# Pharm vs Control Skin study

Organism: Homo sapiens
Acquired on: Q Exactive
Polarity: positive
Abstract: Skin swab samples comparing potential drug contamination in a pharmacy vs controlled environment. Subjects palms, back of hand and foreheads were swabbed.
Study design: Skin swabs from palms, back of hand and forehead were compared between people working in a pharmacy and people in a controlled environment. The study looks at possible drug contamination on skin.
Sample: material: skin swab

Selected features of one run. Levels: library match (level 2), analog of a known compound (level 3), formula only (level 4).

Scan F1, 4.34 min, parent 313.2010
55.0548 : 17.2 [C4H7+];
67.0547 : 7.1 [C5H7+];
69.0340 : 5.6 [C4H5O+];
69.0703 : 3.8;
79.0544 : 6.3 [C6H7+];
81.0701 : 8.1 [C6H9+];
83.0858 : 23.4 [C6H11+];
93.0702 : 4.4 [C7H9+];
95.0857 : 3.3;
97.1013 : 76.4 [C7H13+];
107.0856 : 18.5 [C8H11+];
111.0804 : 2.9;
125.0963 : 100.0 [C8H13O+ (loss of C9H16O4)];
135.0804 : 7.1 [C9H11O+ (loss of C8H18O4)];
143.1068 : 10.7 [C8H15O2+ (loss of C9H14O3)];
153.0911 : 11.4 [C9H13O2+ (loss of C8H16O3)];
171.1018 : 22.1 [C9H15O3+ (loss of C8H14O2)];
189.1124 : 65.2 [C9H17O4+ (loss of C8H12O)]
What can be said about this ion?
Ion formula probably C17H29O5+. (p = 0.88)

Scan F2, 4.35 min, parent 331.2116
55.0548 : 10.4 [C4H7+];
67.0547 : 9.7 [C5H7+];
81.0703 : 6.5 [C6H9+];
83.0858 : 18.2 [C6H11+];
93.0698 : 5.2 [C7H9+];
97.1013 : 51.0 [C7H13+];
107.0857 : 15.4 [C8H11+];
111.0802 : 6.1 [C7H11O+];
125.0964 : 85.2 [C8H13O+];
135.0804 : 10.8 [C9H11O+ (loss of C8H20O5)];
143.1068 : 12.6 [C8H15O2+ (loss of C9H16O4)];
149.0595 : 9.9 [C9H9O2+ (loss of C8H22O4)];
153.0910 : 14.1 [C9H13O2+ (loss of C8H18O4)];
157.0870 : 5.2 [C8H13O3+ (loss of C9H18O3)];
171.1019 : 32.5 [C9H15O3+ (loss of C8H16O3)];
175.0969 : 6.8 [C8H15O4+ (loss of C9H16O2)];
189.1123 : 100.0 [C9H17O4+ (loss of C8H14O2)];
252.8810 : 5.4
Annotation?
Likely formula C17H30O6 ([M+H]+, ion C17H31O6+). (p = 0.98).
Candidates for C17H30O6 [M+H]+, with the chance of each: O=C(O)CCCCCCCOC(=O)CCCCCCCC(=O)O (in silico), p=10% | something else, p=90%

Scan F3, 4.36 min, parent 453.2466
55.0549 : 8.6 [C4H7+];
79.0548 : 6.5 [C6H7+];
81.0704 : 6.6 [C6H9+];
83.0860 : 13.0 [C6H11+];
93.0699 : 16.2 [C7H9+];
95.0860 : 12.1 [C7H11+];
97.1012 : 25.2 [C7H13+];
107.0857 : 24.2 [C8H11+];
121.1017 : 6.1 [C9H13+];
125.0962 : 27.3 [C8H13O+];
135.1167 : 29.0 [C10H15+];
145.1021 : 13.6 [C11H13+];
163.1118 : 50.7 [C11H15O+];
181.1232 : 8.5 [C11H17O2+];
189.1122 : 15.0 [C9H17O4+];
209.1175 : 8.3 [C12H17O3+];
227.1280 : 100.0 [C12H19O4+];
453.2477 : 25.4 [precursor]
Identity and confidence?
Ion formula C22H38NaO8+; adduct and structure open. Another ion of the same compound would help confirm this. (p = 0.96)

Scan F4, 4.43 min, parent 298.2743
60.0449 : 100.0 [C2H6NO+];
67.0546 : 20.2 [C5H7+];
75.9697 : 4.2;
81.0703 : 10.6 [C6H9+];
82.0651 : 4.2;
94.0651 : 4.3;
95.0853 : 8.9 [C7H11+];
109.1016 : 5.3 [C8H13+ (loss of C10H23NO2)];
121.1016 : 6.4;
122.0075 : 4.4;
125.0254 : 4.5;
179.0766 : 4.3;
262.2502 : 6.7;
278.2480 : 8.3;
280.2360 : 5.2;
280.2642 : 58.1 [C18H34NO+ (loss of H2O)];
281.2234 : 5.4;
298.2747 : 11.3 [precursor]
Annotation?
Level 3: related to the [M+H]+ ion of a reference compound, CCCCCCCCCCCCCCCC(=O)NCC(C)O, with -CH4 (-16.0313 Da). (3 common, 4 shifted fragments) Likely C18H35NO2, observed as [M+H]+. Treat the relationship as a lead only.

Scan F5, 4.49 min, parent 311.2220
67.0546 : 25.8 [C5H7+];
71.0859 : 30.4 [C5H11+];
81.0702 : 23.0 [C6H9+];
93.0701 : 32.2 [C7H9+];
95.0855 : 67.0 [C7H11+];
99.0442 : 22.4 [C5H7O2+];
99.0805 : 25.1 [C6H11O+];
109.1012 : 48.0 [C8H13+];
119.0854 : 26.1 [C9H11+ (loss of C9H20O4)];
125.0962 : 20.1 [C8H13O+ (loss of C10H18O3)];
127.1118 : 61.6 [C8H15O+ (loss of C10H16O3)];
137.0961 : 26.7 [C9H13O+ (loss of C9H18O3)];
139.1121 : 37.8 [C9H15O+ (loss of C9H16O3)];
151.1119 : 29.5 [C10H15O+ (loss of C8H16O3)];
155.1067 : 100.0 [C9H15O2+ (loss of C9H16O2)];
165.1278 : 24.0 [C11H17O+ (loss of C7H14O3)];
275.2008 : 37.8 [C18H27O2+ (loss of 2 H2O)];
293.2110 : 86.7 [C18H29O3+ (loss of H2O)]
What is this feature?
Ion formula C18H31O4+; adduct and structure open. (p = 1.00)

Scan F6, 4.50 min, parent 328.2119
55.0186 : 6.0 [C3H3O+];
55.0546 : 4.6 [C4H7+];
71.0495 : 6.5 [C4H7O+];
81.0702 : 4.1 [C6H9+];
83.0856 : 8.2 [C6H11+];
91.0542 : 21.7 [C7H7+];
93.0700 : 100.0 [C7H9+];
95.0495 : 5.7 [C6H7O+];
98.9843 : 5.1;
99.0441 : 28.4 [C5H7O2+];
109.1018 : 4.7 [C8H13+];
111.0804 : 19.0 [C7H11O+];
114.0447 : 4.0;
311.1872 : 4.8
Annotation?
Ion formula C17H30NO5+; adduct and structure open. (p = 0.91)

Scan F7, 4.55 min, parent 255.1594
55.0548 : 3.1;
67.0547 : 3.4;
79.0544 : 6.0 [C6H7+ (loss of C8H16O4)];
81.0701 : 6.2 [C6H9+ (loss of C8H14O4)];
83.0858 : 4.1 [C6H11+ (loss of C8H12O4)];
93.0700 : 12.4 [C7H9+ (loss of C7H14O4)];
95.0493 : 2.9;
95.0856 : 19.4 [C7H11+ (loss of C7H12O4)];
107.0493 : 4.5 [C7H7O+ (loss of C7H16O3)];
107.0856 : 13.0 [C8H11+ (loss of C6H12O4)];
119.0856 : 6.9 [C9H11+ (loss of C5H12O4)];
121.1013 : 10.8 [C9H13+ (loss of C5H10O4)];
135.1169 : 44.5 [C10H15+ (loss of C4H8O4)];
145.1013 : 20.4 [C11H13+ (loss of C3H10O4)];
163.1120 : 66.9 [C11H15O+ (loss of C3H8O3)];
181.1225 : 12.9 [C11H17O2+ (loss of C3H6O2)];
209.1173 : 10.1 [C12H17O3+ (loss of C2H6O)];
227.1281 : 100.0 [C12H19O4+ (loss of C2H4)]
Best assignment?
Likely formula C14H22O4 ([M+H]+, ion C14H23O4+). (p = 0.99)

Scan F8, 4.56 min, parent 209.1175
55.0547 : 23.2 [C4H7+ (loss of C8H10O3)];
67.0546 : 21.2 [C5H7+ (loss of C7H10O3)];
79.0545 : 35.4 [C6H7+ (loss of C6H10O3)];
81.0701 : 41.8 [C6H9+ (loss of C6H8O3)];
83.0857 : 20.1;
93.0700 : 67.4 [C7H9+ (loss of C5H8O3)];
95.0857 : 80.0 [C7H11+ (loss of C5H6O3)];
99.0441 : 22.9;
107.0856 : 64.6 [C8H11+ (loss of C4H6O3)];
119.0855 : 25.0 [C9H11+ (loss of C3H6O3)];
121.0651 : 24.3 [C8H9O+ (loss of C4H8O2)];
121.1012 : 38.8 [C9H13+ (loss of C3H4O3)];
125.0963 : 20.6;
135.1169 : 100.0 [C10H15+ (loss of C2H2O3)];
145.1014 : 63.4 [C11H13+ (loss of CH2O2 + H2O)];
149.0600 : 24.8 [C9H9O2+ (loss of C3H8O)];
151.1121 : 20.4;
163.1119 : 84.0 [C11H15O+ (loss of CH2O2)]
Best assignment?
Level 3: related to the [M+H]+ ion of Dihydroactinidiolide, CC1(C)CCCC2(C)OC(=O)C=C12, with +CO (+27.9949 Da). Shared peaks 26, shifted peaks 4. That gives C12H16O3 ([M+H]+). The formula is firmer than the structure.

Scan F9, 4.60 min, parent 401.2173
55.0547 : 33.0 [C4H7+];
83.0496 : 9.5 [C5H7O+];
83.0856 : 19.3 [C6H11+];
97.1016 : 12.7 [C7H13+];
101.0598 : 43.7 [C5H9O2+];
111.0441 : 94.7 [C6H7O2+];
111.0809 : 13.9 [C7H11O+];
125.0963 : 18.7 [C8H13O+];
129.0547 : 93.1 [C6H9O3+];
147.0654 : 42.9 [C6H11O4+];
157.0863 : 9.4 [C8H13O3+];
175.0974 : 9.1 [C8H15O4+];
183.1016 : 36.8 [C10H15O3+];
189.1131 : 10.1 [C9H17O4+];
201.1123 : 100.0 [C10H17O4+];
213.1134 : 9.8;
227.1285 : 9.2 [C12H19O4+ (loss of C8H14O4)];
401.2210 : 13.0 [precursor]
What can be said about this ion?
Ion formula C20H33O8+; adduct and structure open. (p = 0.91)

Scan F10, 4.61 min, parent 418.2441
55.0548 : 15.6 [C4H7+];
73.0651 : 2.4;
83.0492 : 5.9 [C5H7O+];
101.0598 : 25.7 [C5H9O2+];
109.1014 : 1.8;
111.0441 : 65.7 [C6H7O2+];
129.0547 : 71.4 [C6H9O3+];
147.0653 : 30.5 [C6H11O4+];
155.1068 : 1.0;
183.1017 : 30.2 [C10H15O3+];
201.1123 : 100.0 [C10H17O4+];
229.1444 : 2.1;
255.1588 : 4.5 [C14H23O4+ (loss of C6H13NO4)];
311.1498 : 2.5;
329.1602 : 7.2;
401.2179 : 17.8 [C20H33O8+ (loss of NH3)]
Annotation?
C20H32O8, [M+NH4]+: (AA-BD)2 cylic or an isomer (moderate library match). O=C1CCCCC(=O)OCCCCOC(=O)CCCCC(=O)OCCCCO1

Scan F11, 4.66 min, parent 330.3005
52.0235 : 1.1;
55.0549 : 1.3;
57.0705 : 1.3;
60.0449 : 100.0 [C2H6NO+];
67.0547 : 11.7 [C5H7+];
69.0703 : 2.0;
71.0857 : 2.3;
81.0701 : 2.5;
82.0601 : 1.3;
95.0857 : 3.8;
109.1014 : 2.8;
121.0647 : 1.4;
151.9468 : 1.3;
171.9400 : 1.2;
264.2691 : 5.5 [C18H34N+ (loss of CH6O3)];
292.2643 : 3.2;
294.2795 : 29.5 [C19H36NO+ (loss of 2 H2O)]
Identity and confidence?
Likely formula C19H39NO3 ([M+H]+, ion C19H40NO3+). (p = 0.95).
Candidates for C19H39NO3 [M+H]+, with the chance of each: Penaresidin A, CCC(C)C(O)CCCCCCCCCCC1NC(CO)C1O, p=6% | CCC(C)CC(O)CCCCCCCCCC1NC(CO)C1O, p=4% | something else, p=90%

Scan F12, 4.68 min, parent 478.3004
55.0550 : 9.8 [C4H7+];
67.0548 : 11.7 [C5H7+];
69.0341 : 8.8 [C4H5O+];
83.0859 : 13.2 [C6H11+];
93.0701 : 8.9 [C7H9+];
97.1013 : 67.5 [C7H13+];
107.0855 : 33.1 [C8H11+];
125.0962 : 100.0 [C8H13O+];
135.0809 : 19.3 [C9H11O+];
143.1071 : 8.7 [C8H15O2+];
153.0917 : 18.4 [C9H13O2+];
171.1015 : 31.5 [C9H15O3+];
189.1123 : 63.8 [C9H17O4+];
217.1432 : 31.3 [C11H21O4+];
227.1280 : 94.5 [C12H19O4+];
245.1386 : 98.3 [C12H21O5+];
273.1697 : 70.1 [C14H25O5+];
443.2637 : 39.5 [C23H39O8+ (loss of H2O + NH3)]
What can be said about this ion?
Likely formula C23H40O9 ([M+NH4]+, ion C23H44NO9+). Likely class: Glycerolipids. (p = 0.99).
Candidates for C23H40O9 [M+NH4]+, with the chance of each: CCOC(=O)CCCCCCCC(=O)OCC(O)COC(=O)CCCCCCCC(=O)O (in silico), p=8% | CCOC(=O)CCCCCCCC(=O)OCC(CO)OC(=O)CCCCCCCC(=O)O (in silico), p=6% | CCOC(=O)CCCCCCCC(=O)OC(CO)COC(=O)CCCCCCCC(=O)O (in silico), p=3% | something else, p=83%

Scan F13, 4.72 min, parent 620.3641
55.0548 : 8.5 [C4H7+];
67.0547 : 4.9 [C5H7+];
79.0545 : 3.7;
81.0702 : 3.8;
83.0858 : 9.1 [C6H11+];
97.1013 : 46.9 [C7H13+];
107.0857 : 12.5 [C8H11+];
125.0963 : 56.7 [C8H13O+];
135.0805 : 6.6 [C9H11O+];
143.1070 : 4.2 [C8H15O2+];
153.0912 : 15.8 [C9H13O2+];
171.1017 : 14.9 [C9H15O3+];
189.1124 : 38.5 [C9H17O4+];
227.1281 : 100.0 [C12H19O4+];
245.1383 : 9.0 [C12H21O5+];
379.2102 : 4.6;
397.2230 : 27.7 [C21H33O7+];
415.2333 : 31.1 [C21H35O8+]
Best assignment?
Ion formula probably C30H54NO12+.

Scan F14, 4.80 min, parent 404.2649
55.0550 : 8.1 [C4H7+];
67.0542 : 6.3 [C5H7+];
79.0545 : 8.9 [C6H7+];
83.0858 : 12.6 [C6H11+];
87.8643 : 6.8;
97.1015 : 33.0 [C7H13+];
107.0855 : 12.6 [C8H11+];
111.0813 : 6.4 [C7H11O+];
125.0962 : 60.2 [C8H13O+];
143.1061 : 8.3 [C8H15O2+];
153.0910 : 12.6 [C9H13O2+];
171.1021 : 21.6 [C9H15O3+];
189.1125 : 54.1 [C9H17O4+];
227.1281 : 23.2 [C12H19O4+ (loss of C8H19NO3)];
369.2273 : 100.0 [C20H33O6+ (loss of H2O + NH3)];
387.2376 : 14.5 [C20H35O7+ (loss of NH3)]
What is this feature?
Likely formula C20H34O7 ([M+NH4]+, ion C20H38NO7+). (p = 0.93)

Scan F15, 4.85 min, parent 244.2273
57.0704 : 7.9 [C4H9+ (loss of C10H21NO2)];
62.0605 : 100.0 [C2H8NO+ (loss of C12H22O)];
67.0547 : 1.6 [C5H7+ (loss of C9H23NO2)];
69.0701 : 1.4;
71.0859 : 7.1 [C5H11+ (loss of C9H19NO2)];
81.0701 : 2.5 [C6H9+ (loss of C8H21NO2)];
83.0857 : 2.4;
85.1014 : 4.4;
95.0857 : 6.2 [C7H11+ (loss of C7H19NO2)];
99.0806 : 1.3;
109.1012 : 5.6 [C8H13+ (loss of C6H17NO2)];
123.1174 : 1.3;
127.1345 : 1.1;
183.1752 : 1.4 [C12H23O+ (loss of C2H7NO)];
226.2173 : 4.3 [C14H28NO+ (loss of H2O)];
227.2008 : 14.1 [C14H27O2+ (loss of NH3)];
244.2272 : 14.5 [precursor]
Best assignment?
C14H29NO2, seen as [M+H]+. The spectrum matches N-lauroylethanolamine, CCCCCCCCCCCC(=O)NCCO (MSI level 2). In shorthand, NAE 12:0. Chain, branch and double-bond positions are not determined. Class: Organic nitrogen compounds > Organonitrogen compounds.

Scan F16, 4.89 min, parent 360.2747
60.0449 : 51.8 [C2H6NO+];
79.9329 : 2.2;
81.0703 : 2.9;
88.0396 : 15.2 [C3H6NO2+];
95.0857 : 4.6 [C7H11+];
97.1014 : 2.9;
99.0437 : 2.5;
106.0500 : 100.0 [C3H8NO3+];
109.1015 : 8.3 [C8H13+];
115.0757 : 10.0 [C6H11O2+];
125.0964 : 4.3 [C8H13O+];
133.1015 : 4.8 [C10H13+];
189.1125 : 3.8;
197.0992 : 2.3;
220.8277 : 2.3;
227.1280 : 3.8;
325.2002 : 7.5;
330.7126 : 2.4
Annotation?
Likely formula C19H37NO5 ([M+H]+, ion C19H38NO5+). Likely class: Carboxylic acids and derivatives. (p = 0.97).
Candidates for C19H37NO5 [M+H]+, with the chance of each: O=C(CCCCCCCCCCCCCCCO)NC(CO)C(=O)O (in silico), p=10% | 3-hydroxyhexadecanoyl serine, CCCCCCCCCCCCCC(O)CC(=O)NC(CO)C(=O)O (in silico), p=4% | something else, p=86%

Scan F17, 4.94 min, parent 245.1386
55.0548 : 20.2 [C4H7+ (loss of C8H14O5)];
57.0341 : 17.6 [C3H5O+ (loss of C9H16O4)];
67.0546 : 14.4 [C5H7+ (loss of C7H14O5)];
79.0546 : 8.1 [C6H7+ (loss of C6H14O5)];
81.0701 : 5.7 [C6H9+ (loss of C6H12O5)];
83.0858 : 23.2 [C6H11+ (loss of C6H10O5)];
93.0699 : 6.3 [C7H9+ (loss of C5H12O5)];
97.1014 : 82.5 [C7H13+ (loss of C5H8O5)];
107.0857 : 24.1 [C8H11+ (loss of C4H10O5)];
109.1013 : 5.7 [C8H13+ (loss of C4H8O5)];
125.0962 : 100.0 [C8H13O+ (loss of C4H8O4)];
135.0804 : 6.2 [C9H11O+ (loss of C3H10O4)];
143.1070 : 7.6 [C8H15O2+ (loss of C4H6O3)];
153.0912 : 7.2 [C9H13O2+ (loss of C3H8O3)];
171.1017 : 29.4 [C9H15O3+ (loss of C3H6O2)];
189.1122 : 62.9 [C9H17O4+ (loss of C3H4O)];
227.1284 : 7.1 [C12H19O4+ (loss of H2O)];
245.1388 : 52.2 [precursor]
Annotation?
Ion formula C12H21O5+; adduct and structure open. (p = 1.00)

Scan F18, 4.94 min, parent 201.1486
57.0340 : 28.0 [C3H5O+ (loss of C8H16O2)];
57.0704 : 100.0 [C4H9+ (loss of C7H12O3)];
65.9261 : 2.8;
67.0547 : 15.7 [C5H7+ (loss of C6H14O3)];
75.0442 : 2.8;
84.1097 : 3.3;
89.0600 : 12.4;
90.9416 : 3.7;
103.0756 : 6.3 [C5H11O2+ (loss of C6H10O)];
109.1013 : 28.1 [C8H13+ (loss of C3H8O3)];
121.9298 : 3.2;
127.1117 : 32.1 [C8H15O+ (loss of C3H6O2)];
128.1434 : 7.2;
145.1011 : 4.6;
145.1226 : 13.5 [C8H17O2+ (loss of C3H4O)];
159.1168 : 6.2;
201.1481 : 37.7 [precursor]
Best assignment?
Ion formula C11H21O3+; adduct and structure open. (p = 1.00)

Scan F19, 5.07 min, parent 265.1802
55.0547 : 6.5 [C4H7+];
71.0859 : 15.5 [C5H11+ (loss of C11H14O3)];
99.0806 : 7.5 [C6H11O+ (loss of C10H14O2)];
107.0855 : 13.0 [C8H11+ (loss of C8H14O3)];
109.0648 : 7.6 [C7H9O+ (loss of C9H16O2)];
109.1013 : 6.9 [C8H13+ (loss of C8H12O3)];
119.0856 : 18.0 [C9H11+ (loss of C7H14O3)];
123.0021 : 6.6;
123.0440 : 9.3 [C7H7O2+ (loss of C9H18O)];
123.0803 : 7.9 [C8H11O+ (loss of C8H14O2)];
131.0854 : 6.5 [C10H11+ (loss of C6H14O3)];
135.0805 : 7.0 [C9H11O+ (loss of C7H14O2)];
137.0962 : 7.0 [C9H13O+ (loss of C7H12O2)];
147.0806 : 46.7 [C10H11O+ (loss of C6H14O2)];
165.0916 : 27.4 [C10H13O2+ (loss of C6H12O)];
189.1272 : 6.3 [C13H17O+ (loss of C3H8O2)];
247.1700 : 14.1 [C16H23O2+ (loss of H2O)];
265.1802 : 100.0 [precursor]
Best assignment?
Ion formula C16H25O3+; adduct and structure open. (p = 0.98)

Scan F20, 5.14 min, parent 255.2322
57.0704 : 100.0 [C4H9+ (loss of C12H22O2)];
69.0703 : 85.6 [C5H9+ (loss of C11H22O2)];
71.0860 : 66.8 [C5H11+ (loss of C11H20O2)];
81.0701 : 64.5 [C6H9+ (loss of C10H22O2)];
83.0858 : 90.3 [C6H11+ (loss of C10H20O2)];
93.0700 : 39.1 [C7H9+ (loss of C9H22O2)];
95.0856 : 53.3 [C7H11+ (loss of C9H20O2)];
97.0650 : 40.3 [C6H9O+ (loss of C10H22O)];
97.1013 : 65.8 [C7H13+ (loss of C9H18O2)];
107.0856 : 32.3 [C8H11+ (loss of C8H20O2)];
109.1013 : 40.6 [C8H13+ (loss of C8H18O2)];
111.0806 : 32.1 [C7H11O+ (loss of C9H20O)];
121.1013 : 52.1 [C9H13+ (loss of C7H18O2)];
135.1169 : 70.7 [C10H15+ (loss of C6H16O2)];
139.1120 : 37.8 [C9H15O+ (loss of C7H16O)];
149.1328 : 52.3;
163.1482 : 37.5;
219.2111 : 70.8 [C16H27+ (loss of 2 H2O)]
What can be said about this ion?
Ion formula C16H31O2+; adduct and structure open. Likely class: Fatty Acyls. (p = 1.00)

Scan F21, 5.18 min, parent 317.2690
57.0706 : 13.4 [C4H9+];
67.0546 : 17.6 [C5H7+];
69.0703 : 26.4 [C5H9+];
81.0701 : 43.4 [C6H9+];
83.0858 : 27.6 [C6H11+];
95.0857 : 52.6 [C7H11+];
97.1013 : 17.0 [C7H13+];
105.0702 : 13.9 [C8H9+];
109.1017 : 30.5 [C8H13+];
119.0858 : 27.8 [C9H11+ (loss of C9H26O4)];
121.1015 : 28.1 [C9H13+ (loss of C9H24O4)];
123.1172 : 17.6 [C9H15+ (loss of C9H22O4)];
133.1015 : 32.2 [C10H13+ (loss of C8H24O4)];
135.1169 : 21.4 [C10H15+ (loss of C8H22O4)];
147.1171 : 20.9 [C11H15+ (loss of C7H22O4)];
161.1329 : 31.0 [C12H17+ (loss of C6H20O4)];
217.1956 : 100.0 [C16H25+ (loss of C2H12O4)];
235.2058 : 84.0 [C16H27O+ (loss of C2H10O3)]
Best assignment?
Likely formula C18H36O4 ([M+H]+, ion C18H37O4+). Likely class: Fatty Acyls. (p = 0.99)

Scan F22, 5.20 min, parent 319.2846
57.0704 : 33.3 [C4H9+];
69.0704 : 2.1;
71.0859 : 26.9 [C5H11+];
73.0652 : 2.7 [C4H9O+];
84.0625 : 1.1;
85.1014 : 18.0 [C6H13+];
89.0599 : 100.0;
95.0857 : 1.3;
97.1012 : 1.2 [C7H13+];
107.0703 : 3.6 [C4H11O3+];
111.1170 : 2.0;
127.9299 : 1.1;
130.0867 : 1.1;
133.0861 : 15.8;
151.0969 : 24.7 [C6H15O4+ (loss of C12H24)]
Annotation?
Neutral formula C18H38O4 ([M+H]+); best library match Triethylene Glycol Monododecyl Ether, SMILES CCCCCCCCCCCCOCCOCCOCCO. Chain isomers are possible.

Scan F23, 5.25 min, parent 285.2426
67.0547 : 29.8 [C5H7+];
69.0702 : 42.5 [C5H9+];
81.0702 : 73.3 [C6H9+];
83.0857 : 30.2 [C6H11+];
95.0856 : 93.0 [C7H11+ (loss of C10H22O3)];
97.1014 : 31.2 [C7H13+ (loss of C10H20O3)];
109.1013 : 52.4 [C8H13+ (loss of C9H20O3)];
111.1168 : 19.2 [C8H15+ (loss of C9H18O3)];
119.0854 : 19.5 [C9H11+ (loss of C8H22O3)];
121.1014 : 22.7 [C9H13+ (loss of C8H20O3)];
123.1170 : 36.9 [C9H15+ (loss of C8H18O3)];
133.1015 : 26.0 [C10H13+ (loss of C7H20O3)];
137.1329 : 19.1 [C10H17+ (loss of C7H16O3)];
147.1172 : 21.8 [C11H15+ (loss of C6H18O3)];
203.1796 : 62.2 [C15H23+ (loss of C2H10O3)];
211.2056 : 100.0 [C14H27O+ (loss of C3H6O2)];
221.1899 : 35.7 [C15H25O+ (loss of C2H8O2)];
239.2013 : 30.8 [C15H27O2+ (loss of C2H6O)]
What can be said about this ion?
Likely formula C17H32O3 ([M+H]+, ion C17H33O3+). (p = 0.75)

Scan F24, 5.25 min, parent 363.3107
57.0704 : 28.9 [C4H9+];
60.9765 : 5.2;
69.0703 : 7.6 [C5H9+];
71.0859 : 23.3 [C5H11+];
85.1013 : 12.3 [C6H13+];
89.0598 : 100.0;
133.0860 : 36.5;
195.1234 : 14.5 [C8H19O5+ (loss of C12H24)]
What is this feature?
C20H42O5, [M+H]+: 3,6,9,12-Tetraoxatetracosan-1-ol or an isomer (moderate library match). CCCCCCCCCCCCOCCOCCOCCOCCO The spectrum does not place double bonds or branches.

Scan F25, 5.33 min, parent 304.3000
58.0656 : 16.2 [C3H8N+];
91.0543 : 49.5 [C7H7+];
212.2374 : 25.1 [C14H30N+ (loss of C7H8)];
304.3001 : 100.0 [precursor]
Which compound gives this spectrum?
[M]+ of C21H38N: Benzododecinium, CCCCCCCCCCCC[N+](C)(C)Cc1ccccc1, or an isomer much like it. Likely class: Benzene and substituted derivatives. (p = 0.97).
Candidates for C21H38N [M]+, with the chance of each: Benzododecinium, CCCCCCCCCCCC[N+](C)(C)Cc1ccccc1, p=97% | something else, p=3%

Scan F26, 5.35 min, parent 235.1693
55.0451 : 5.1;
56.9427 : 4.4;
57.0704 : 15.6 [C4H9+ (loss of C11H14O2)];
62.0384 : 4.3;
179.1067 : 24.8 [C11H15O2+ (loss of C4H8)];
235.1694 : 100.0 [precursor]
Which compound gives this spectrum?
Likely formula C15H22O2 ([M+H]+, ion C15H23O2+). (p = 0.92).
Candidates for C15H22O2 [M+H]+, with the chance of each: 3,5-Ditert-butyl-4-hydroxybenzaldehyde, CC(C)(C)c1cc(C=O)cc(C(C)(C)C)c1O, p=30% | 3,5-Di-tert-butylsalicylaldehyde, CC(C)(C)c1cc(C=O)c(O)c(C(C)(C)C)c1, p=6% | butan-2-yl 4-tert-butylbenzoate, CCC(C)OC(=O)c1ccc(C(C)(C)C)cc1, p=3% | something else, p=61%

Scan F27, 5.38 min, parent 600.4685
52.0702 : 5.2;
57.0704 : 29.7 [C4H9+];
71.0860 : 21.2 [C5H11+];
85.1012 : 11.2 [C6H13+];
89.0598 : 100.0 [C4H9O2+];
91.8939 : 9.3;
100.0151 : 6.3;
133.0861 : 43.0 [C6H13O3+];
172.7862 : 7.1;
315.7206 : 7.4;
579.7943 : 8.3
Which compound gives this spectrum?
Formula C30H62O10, ion [M+NH4]+. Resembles Polidocanol (C(COCCOCCOCCOCCOCCCCCCCCCCCC)OCCOCCOCCOCCO) but not peak for peak; possibly an isomer. Chain isomers are possible. Class: Organic oxygen compounds > Organooxygen compounds.

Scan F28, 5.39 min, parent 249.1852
71.0859 : 12.6 [C5H11+ (loss of C11H14O2)];
81.0702 : 4.9 [C6H9+ (loss of C10H16O2)];
93.0700 : 3.4;
95.0493 : 4.5 [C6H7O+ (loss of C10H18O)];
99.0806 : 7.2 [C6H11O+ (loss of C10H14O)];
105.0698 : 4.4 [C8H9+ (loss of C8H16O2)];
107.0857 : 3.6;
109.0285 : 37.8 [C6H5O2+ (loss of C10H20)];
109.1015 : 5.8 [C8H13+ (loss of C8H12O2)];
123.0442 : 7.3 [C7H7O2+ (loss of C9H18)];
131.0856 : 3.2;
133.1012 : 5.9 [C10H13+ (loss of C6H12O2)];
137.0598 : 11.8 [C8H9O2+ (loss of C8H16)];
151.1123 : 5.4 [C10H15O+ (loss of C6H10O)];
161.0968 : 3.5;
179.1068 : 100.0 [C11H15O2+ (loss of C5H10)];
221.1902 : 3.7;
249.1855 : 12.1 [precursor]
What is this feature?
Ion formula C16H25O2+; adduct and structure open. (p = 0.99).
Candidates for C16H24O2 [M+H]+, with the chance of each: 2,5-bis(2-methylbutan-2-yl)cyclohexa-2,5-diene-1,4-dione, CCC(C)(C)C1=CC(=O)C(C(C)(C)CC)=CC1=O, p=26% | 11-hydroxyhexadeca-7,9-diyn-6-one, CCCCCC(=O)C#CC#CC(O)CCCCC, p=12% | something else, p=62%

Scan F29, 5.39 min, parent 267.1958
55.0547 : 13.8 [C4H7+];
69.0703 : 7.7 [C5H9+ (loss of C11H18O3)];
71.0860 : 13.6 [C5H11+ (loss of C11H16O3)];
81.0702 : 10.7 [C6H9+ (loss of C10H18O3)];
83.0493 : 10.1 [C5H7O+ (loss of C11H20O2)];
83.0858 : 16.4 [C6H11+ (loss of C10H16O3)];
93.0703 : 10.2 [C7H9+ (loss of C9H18O3)];
95.0493 : 15.5 [C6H7O+ (loss of C10H20O2)];
95.0860 : 9.1 [C7H11+ (loss of C9H16O3)];
99.0804 : 7.2 [C6H11O+ (loss of C10H16O2)];
109.1012 : 9.1 [C8H13+ (loss of C8H14O3)];
111.0441 : 18.6 [C6H7O2+ (loss of C10H20O)];
121.1011 : 11.5 [C9H13+ (loss of C7H14O3)];
123.0802 : 12.5 [C8H11O+ (loss of C8H16O2)];
149.0964 : 11.9 [C10H13O+ (loss of C6H14O2)];
167.1072 : 69.8 [C10H15O2+ (loss of C6H12O)];
249.1851 : 7.7 [C16H25O2+ (loss of H2O)];
267.1957 : 100.0 [precursor]
Which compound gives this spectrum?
Ion formula C16H27O3+; adduct and structure open. (p = 1.00)
